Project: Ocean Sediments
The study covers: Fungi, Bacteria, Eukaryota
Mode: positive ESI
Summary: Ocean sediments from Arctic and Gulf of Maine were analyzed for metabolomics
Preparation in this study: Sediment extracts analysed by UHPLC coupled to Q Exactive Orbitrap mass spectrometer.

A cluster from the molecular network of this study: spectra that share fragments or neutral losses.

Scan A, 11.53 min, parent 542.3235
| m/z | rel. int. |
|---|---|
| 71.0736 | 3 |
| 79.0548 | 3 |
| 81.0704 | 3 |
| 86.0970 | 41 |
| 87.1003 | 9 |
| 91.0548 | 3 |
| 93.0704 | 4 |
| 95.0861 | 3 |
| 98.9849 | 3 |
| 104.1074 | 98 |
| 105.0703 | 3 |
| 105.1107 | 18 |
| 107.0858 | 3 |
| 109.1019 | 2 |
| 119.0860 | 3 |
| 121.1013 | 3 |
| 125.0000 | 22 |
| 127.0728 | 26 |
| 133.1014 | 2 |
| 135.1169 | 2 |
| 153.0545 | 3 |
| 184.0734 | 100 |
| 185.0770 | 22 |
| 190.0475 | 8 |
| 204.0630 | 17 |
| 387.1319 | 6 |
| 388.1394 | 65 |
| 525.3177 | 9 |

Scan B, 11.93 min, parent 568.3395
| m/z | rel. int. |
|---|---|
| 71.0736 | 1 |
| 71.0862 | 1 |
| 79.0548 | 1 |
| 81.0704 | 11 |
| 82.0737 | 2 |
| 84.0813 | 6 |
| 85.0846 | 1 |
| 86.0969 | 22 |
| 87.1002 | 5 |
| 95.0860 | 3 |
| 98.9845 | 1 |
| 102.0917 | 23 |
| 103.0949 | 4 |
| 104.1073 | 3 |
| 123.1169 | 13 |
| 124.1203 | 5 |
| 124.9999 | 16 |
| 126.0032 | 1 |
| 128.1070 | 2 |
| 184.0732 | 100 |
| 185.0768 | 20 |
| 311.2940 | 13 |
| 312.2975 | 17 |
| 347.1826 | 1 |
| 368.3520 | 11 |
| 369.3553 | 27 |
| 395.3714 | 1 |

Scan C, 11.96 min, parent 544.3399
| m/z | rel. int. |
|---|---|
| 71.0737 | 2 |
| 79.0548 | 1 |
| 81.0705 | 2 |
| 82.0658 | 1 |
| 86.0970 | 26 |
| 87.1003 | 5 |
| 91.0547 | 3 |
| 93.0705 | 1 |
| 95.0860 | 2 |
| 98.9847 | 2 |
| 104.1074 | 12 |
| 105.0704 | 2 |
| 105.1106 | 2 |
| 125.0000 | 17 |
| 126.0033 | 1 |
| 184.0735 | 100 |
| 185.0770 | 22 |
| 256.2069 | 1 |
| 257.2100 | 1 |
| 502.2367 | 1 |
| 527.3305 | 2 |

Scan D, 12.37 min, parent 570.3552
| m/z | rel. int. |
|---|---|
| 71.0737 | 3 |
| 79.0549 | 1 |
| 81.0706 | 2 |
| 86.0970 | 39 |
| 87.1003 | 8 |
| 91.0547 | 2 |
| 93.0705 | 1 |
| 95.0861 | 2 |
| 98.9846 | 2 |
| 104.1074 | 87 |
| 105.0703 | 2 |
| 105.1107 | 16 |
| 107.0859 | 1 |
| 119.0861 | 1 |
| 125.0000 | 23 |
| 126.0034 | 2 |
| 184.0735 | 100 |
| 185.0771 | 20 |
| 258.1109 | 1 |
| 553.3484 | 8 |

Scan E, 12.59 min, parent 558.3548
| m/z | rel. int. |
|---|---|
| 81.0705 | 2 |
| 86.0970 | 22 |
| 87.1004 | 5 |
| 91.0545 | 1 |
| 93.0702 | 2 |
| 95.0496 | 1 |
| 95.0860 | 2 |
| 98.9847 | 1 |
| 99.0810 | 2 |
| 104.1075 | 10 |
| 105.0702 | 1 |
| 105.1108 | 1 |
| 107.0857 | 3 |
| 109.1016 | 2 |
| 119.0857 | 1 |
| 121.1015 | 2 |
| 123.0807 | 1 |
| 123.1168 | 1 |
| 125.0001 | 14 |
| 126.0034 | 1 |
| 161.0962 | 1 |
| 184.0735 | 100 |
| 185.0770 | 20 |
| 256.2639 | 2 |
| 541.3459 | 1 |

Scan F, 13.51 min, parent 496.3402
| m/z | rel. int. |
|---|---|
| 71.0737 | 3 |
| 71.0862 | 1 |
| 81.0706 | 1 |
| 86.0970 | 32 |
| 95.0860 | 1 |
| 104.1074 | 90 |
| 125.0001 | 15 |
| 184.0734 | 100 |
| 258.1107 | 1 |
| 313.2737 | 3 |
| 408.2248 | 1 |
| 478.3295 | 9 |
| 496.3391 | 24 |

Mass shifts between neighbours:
C to E: +14.0149, +CH2
C to D: +26.0153, +C2H2
C to B: +23.9996, +C2
A to E: +16.0312, +CH4
F to D: +74.0150, +C6H2

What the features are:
C: lysophosphatidylcholine; LPC 20:4; C28H50NO7P; [M+H]+. The chain is known only by its carbons and double bonds.
E: [M+H]+ of LPC 21:4, C29H52NO7P (rule-based lipid annotation). The chain is known only by its carbons and double bonds.
D: Level 3: LPC 22:5 | C30H52NO7P | [M+H]+. The chain is known only by its carbons and double bonds.
B: LPC 22:6, C30H50NO7P, [M+H]+; lysophosphatidylcholine by its class-specific fragments.
A: Fragments are those of a lysophosphatidylcholine. Mass fits LPC 20:5, C28H48NO7P, as [M+H]+.
F: Fragments are those of a lysophosphatidylcholine. Mass fits LPC 16:0, C24H50NO7P, as [M+H]+.
